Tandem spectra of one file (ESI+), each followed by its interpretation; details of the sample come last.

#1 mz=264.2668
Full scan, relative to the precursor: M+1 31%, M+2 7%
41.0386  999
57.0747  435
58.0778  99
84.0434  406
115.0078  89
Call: Composition C18H34N+; not identified further. Possibly formed in the source. (p = 0.97). Observed at 13.6 min. CE 20.
Peaks: m/z 41.0386 C3H5+

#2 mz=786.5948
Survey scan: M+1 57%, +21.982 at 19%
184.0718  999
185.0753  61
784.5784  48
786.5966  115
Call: [M+H]+ of PC 36:2, C44H84NO8P (rule-based lipid annotation). Observed at 13.7 min. CE 20.
Peaks: m/z 786.5966 C44H85NO8P+ precursor; m/z 184.0718 C5H15NO4P+

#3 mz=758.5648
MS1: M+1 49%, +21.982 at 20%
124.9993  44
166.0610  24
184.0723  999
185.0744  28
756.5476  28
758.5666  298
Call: phosphatidylcholine; PC 34:2; C42H80NO8P; [M+H]+. Observed at 13.7 min. CE 20.
Peaks: m/z 758.5666 C42H81NO8P+ precursor; m/z 184.0723 C5H15NO4P+; m/z 124.9993 C2H6O4P+

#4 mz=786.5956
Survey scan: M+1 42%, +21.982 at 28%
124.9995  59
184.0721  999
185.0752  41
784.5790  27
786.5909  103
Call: Fragments are those of a phosphatidylcholine. Mass fits PC 36:2, C44H84NO8P, as [M+H]+. Observed at 13.7 min. CE 20.
Peaks: m/z 786.5909 C44H85NO8P+ precursor; m/z 184.0721 C5H15NO4P+; m/z 124.9995 C2H6O4P+

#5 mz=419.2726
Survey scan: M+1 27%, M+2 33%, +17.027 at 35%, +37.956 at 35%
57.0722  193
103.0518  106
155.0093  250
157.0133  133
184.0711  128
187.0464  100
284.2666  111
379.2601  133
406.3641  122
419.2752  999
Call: No confident match or formula. Observed at 13.7 min. CE 20.

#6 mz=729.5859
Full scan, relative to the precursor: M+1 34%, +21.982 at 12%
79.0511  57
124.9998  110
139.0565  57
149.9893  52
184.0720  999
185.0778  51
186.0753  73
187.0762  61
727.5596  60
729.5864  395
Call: SM 36:2;O2, C41H81N2O6P, [M+H]+; sphingomyelin by its class-specific fragments. Observed at 13.7 min. CE 20.
Peaks: m/z 729.5864 C41H82N2O6P+ precursor; m/z 184.0720 C5H15NO4P+; m/z 124.9998 C2H6O4P+

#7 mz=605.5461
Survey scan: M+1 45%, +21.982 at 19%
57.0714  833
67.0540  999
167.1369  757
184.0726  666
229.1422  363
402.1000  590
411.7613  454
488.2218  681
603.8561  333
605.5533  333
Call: Unassigned. Observed at 13.7 min. CE 20.

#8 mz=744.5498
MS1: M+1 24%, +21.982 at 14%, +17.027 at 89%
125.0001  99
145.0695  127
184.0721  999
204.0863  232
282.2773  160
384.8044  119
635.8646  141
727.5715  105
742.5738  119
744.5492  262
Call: Composition C41H79NO8P+; not identified further. Class: Glycerophospholipids. (p = 0.92). Observed at 13.7 min. CE 20.
Peaks: m/z 744.5492 C41H79NO8P+ precursor; m/z 282.2773 C18H36NO+; m/z 204.0863 C8H14NO5+; m/z 184.0721 C5H15NO4P+; m/z 125.0001 C2H6O4P+

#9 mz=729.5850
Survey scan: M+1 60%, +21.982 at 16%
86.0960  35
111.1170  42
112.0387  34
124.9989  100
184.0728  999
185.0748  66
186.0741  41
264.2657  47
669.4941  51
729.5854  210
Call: [M+H]+ of SM 36:2;O2, C41H81N2O6P (rule-based lipid annotation). Observed at 13.7 min. CE 20.
Peaks: m/z 729.5854 C41H82N2O6P+ precursor; m/z 184.0728 C5H15NO4P+; m/z 124.9989 C2H6O4P+; m/z 111.1170 C8H15+

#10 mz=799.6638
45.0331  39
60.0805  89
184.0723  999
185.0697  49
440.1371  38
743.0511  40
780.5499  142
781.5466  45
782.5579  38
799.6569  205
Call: Lipid SM 41:2;O2 (C46H91N2O6P, [M+H]+); chains and positions are not fixed. (p = 0.94). Observed at 13.6 min. CE 20.
Peaks: m/z 799.6569 C46H92N2O6P+ precursor; m/z 185.0697 C11H9N2O+; m/z 184.0723 C5H15NO4P+; m/z 60.0805 C3H10N+

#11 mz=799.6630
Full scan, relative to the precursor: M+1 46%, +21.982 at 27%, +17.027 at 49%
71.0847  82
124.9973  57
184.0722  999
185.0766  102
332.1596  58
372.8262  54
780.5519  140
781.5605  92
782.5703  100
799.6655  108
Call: SM 41:2;O2, C46H91N2O6P, [M+H]+; sphingomyelin by its class-specific fragments. Observed at 13.7 min. CE 20.
Peaks: m/z 799.6655 C46H92N2O6P+ precursor; m/z 332.1596 C15H27NO5P+; m/z 184.0722 C5H15NO4P+; m/z 124.9973 C4HN2O3+; m/z 71.0847 C5H11+

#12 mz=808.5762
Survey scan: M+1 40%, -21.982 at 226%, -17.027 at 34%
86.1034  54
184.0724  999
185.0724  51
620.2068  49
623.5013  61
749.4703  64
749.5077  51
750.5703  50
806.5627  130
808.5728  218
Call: Composition C44H84NNaO8P+; not identified further. Class: Glycerophospholipids. This ion alone may not settle the call. (p = 0.91). Observed at 13.7 min. CE 20.
Peaks: m/z 808.5728 C44H84NNaO8P+ precursor; m/z 749.5077 C41H75NaO8P+ (loss of C3H9N); m/z 623.5013 C41H67O4+ (loss of C3H17NNaO4P)

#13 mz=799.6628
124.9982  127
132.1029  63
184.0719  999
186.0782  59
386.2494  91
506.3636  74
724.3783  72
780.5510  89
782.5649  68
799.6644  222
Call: Lipid SM 41:2;O2 (C46H91N2O6P, [M+H]+); chains and positions are not fixed. (p = 0.93). Observed at 13.7 min. CE 20.
Peaks: m/z 799.6644 C46H92N2O6P+ precursor; m/z 184.0719 C5H15NO4P+; m/z 124.9982 C4HN2O3+

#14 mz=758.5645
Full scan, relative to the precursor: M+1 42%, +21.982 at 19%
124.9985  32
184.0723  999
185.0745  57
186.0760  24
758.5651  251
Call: [M+H]+ of PC 34:2, C42H80NO8P (rule-based lipid annotation). Observed at 13.7 min. CE 20.
Peaks: m/z 758.5651 C42H81NO8P+ precursor; m/z 184.0723 C5H15NO4P+

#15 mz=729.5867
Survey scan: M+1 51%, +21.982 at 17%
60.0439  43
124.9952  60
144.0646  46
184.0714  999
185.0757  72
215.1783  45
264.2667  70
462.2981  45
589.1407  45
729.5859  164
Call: Fragments are those of a sphingomyelin. Mass fits SM 36:2;O2, C41H81N2O6P, as [M+H]+. Sum composition; the individual chains are not resolved. Observed at 13.7 min. CE 20.
Peaks: m/z 729.5859 C41H82N2O6P+ precursor; m/z 264.2667 C18H34N+; m/z 215.1783 C16H23+; m/z 144.0646 C6H10NO3+; m/z 60.0439 C2H6NO+

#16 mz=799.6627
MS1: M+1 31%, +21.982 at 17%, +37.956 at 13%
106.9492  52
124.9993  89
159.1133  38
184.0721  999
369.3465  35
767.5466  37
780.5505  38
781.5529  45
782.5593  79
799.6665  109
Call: sphingomyelin; SM 41:2;O2; C46H91N2O6P; [M+H]+. Observed at 13.6 min. CE 20.
Peaks: m/z 799.6665 C46H92N2O6P+ precursor; m/z 184.0721 C5H15NO4P+; m/z 124.9993 C2H6O4P+

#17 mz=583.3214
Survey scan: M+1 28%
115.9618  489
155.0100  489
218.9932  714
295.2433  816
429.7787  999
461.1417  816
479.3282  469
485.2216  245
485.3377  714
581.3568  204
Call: Unassigned. Observed at 13.7 min. CE 20.

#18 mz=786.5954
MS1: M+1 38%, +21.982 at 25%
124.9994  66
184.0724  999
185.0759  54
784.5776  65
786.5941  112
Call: PC 36:2, C44H84NO8P, [M+H]+; phosphatidylcholine by its class-specific fragments. Observed at 13.6 min. CE 20.
Peaks: m/z 786.5941 C44H85NO8P+ precursor; m/z 184.0724 C5H15NO4P+; m/z 124.9994 C2H6O4P+

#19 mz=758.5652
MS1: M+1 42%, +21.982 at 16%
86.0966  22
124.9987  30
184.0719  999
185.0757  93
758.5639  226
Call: phosphatidylcholine; PC 34:2; C42H80NO8P; [M+H]+. Observed at 13.7 min. CE 20.
Peaks: m/z 758.5639 C42H81NO8P+ precursor; m/z 184.0719 C5H15NO4P+

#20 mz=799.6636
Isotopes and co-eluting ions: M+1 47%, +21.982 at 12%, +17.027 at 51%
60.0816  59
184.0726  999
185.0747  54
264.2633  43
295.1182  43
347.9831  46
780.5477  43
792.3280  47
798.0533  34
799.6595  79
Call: Level 3: SM 41:2;O2 | C46H91N2O6P | [M+H]+. Only the total of carbons and double bonds is known. Observed at 13.7 min. CE 20.
Peaks: m/z 799.6595 C46H92N2O6P+ precursor; m/z 184.0726 C5H15NO4P+

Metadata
Sample origin: Homo sapiens
Acquired on: Bruker TIMS tof MS
Material: urine
Extract: FASP residue (concentrate)
Sample: chromatography: Reversed phase; Bruker Intensity Solo 1.8 C18-2 (2.1 × 100 mm 1.8 μm 90 Å)
Title: Evaluation of FASP protocol for a mass spectrometry based multiomics analysis of urine sample
Repository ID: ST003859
